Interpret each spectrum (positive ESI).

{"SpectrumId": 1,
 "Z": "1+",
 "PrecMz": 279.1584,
 "peakList": [[57.0701, 10], [67.0542, 6, "C5H7+"], [71.0855, 8], [81.0697, 10, "C6H9+"], [85.0283, 8], [93.0697, 2, "C7H9+"], [95.0854, 10, "C7H11+"], [99.0803, 9], [107.0853, 2], [109.1010, 5, "C8H13+"], [121.1009, 2, "C9H13+"], [123.1165, 3, "C9H15+"], [129.0544, 4], [135.1166, 2, "C10H15+"], [147.1166, 7], [149.0231, 100, "C8H5O3+"], [149.1322, 3], [150.0264, 5], [165.1271, 4], [205.0856, 2], [261.2207, 3]]}
Tentative: Dibutyl phthalate (C16H22O4, [M+H]+), CCCCOC(=O)c1ccccc1C(=O)OCCCC, or a close isomer. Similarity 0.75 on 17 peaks. tR 6.9 min.

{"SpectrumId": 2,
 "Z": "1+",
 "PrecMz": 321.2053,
 "peakList": [[81.0698, 5, "C6H9+"], [83.0490, 4], [93.0697, 3], [107.0854, 2], [111.0439, 100, "C6H7O2+"], [112.0471, 3], [113.0595, 2], [123.0802, 2], [129.0544, 6, "C6H9O3+"], [139.0752, 3], [149.1322, 31, "C11H17+"], [150.1357, 2], [177.1272, 2], [179.1427, 5, "C12H19O+"], [206.1297, 5], [261.1845, 45, "C17H25O2+ loss of C2H4O2"], [262.1880, 4], [265.1796, 2], [303.1577, 2]]}
Ion formula C19H29O4+; adduct and structure open. Possibly formed in the source. tR 7.0 min.

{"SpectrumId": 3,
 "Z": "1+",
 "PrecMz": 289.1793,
 "peakList": [[67.0542, 12, "C5H7+"], [69.0698, 8, "C5H9+"], [79.0541, 16, "C6H7+"], [81.0697, 11, "C6H9+"], [83.0489, 28, "C5H7O+"], [93.0697, 29, "C7H9+"], [107.0853, 17, "C8H11+"], [119.0489, 7, "C8H7O+"], [123.0801, 16, "C8H11O+"], [135.1165, 38, "C10H15+"], [139.0387, 90, "C7H7O3+"], [141.0543, 8, "C7H9O3+"], [151.0750, 19, "C9H11O2+"], [155.0699, 29, "C8H11O3+"], [167.0699, 27, "C9H11O3+"], [179.0698, 39, "C10H11O3+"], [180.0773, 8], [193.0856, 8, "C11H13O3+ loss of C7H12"], [195.1012, 7, "C11H15O3+ loss of C7H10"], [207.1011, 9, "C12H15O3+ loss of C6H10"], [221.1166, 20, "C13H17O3+ loss of C5H8"], [289.1790, 100, "C18H25O3+ (precursor)"]]}
Ion formula C18H25O3+; adduct and structure open. tR 7.0 min.

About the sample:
Species: Alternaria
Instrument: Q Exactive
Run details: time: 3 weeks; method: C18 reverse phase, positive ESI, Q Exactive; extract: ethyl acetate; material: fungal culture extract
Dataset: Chemical and Genetic Fungal Diversity
Accession: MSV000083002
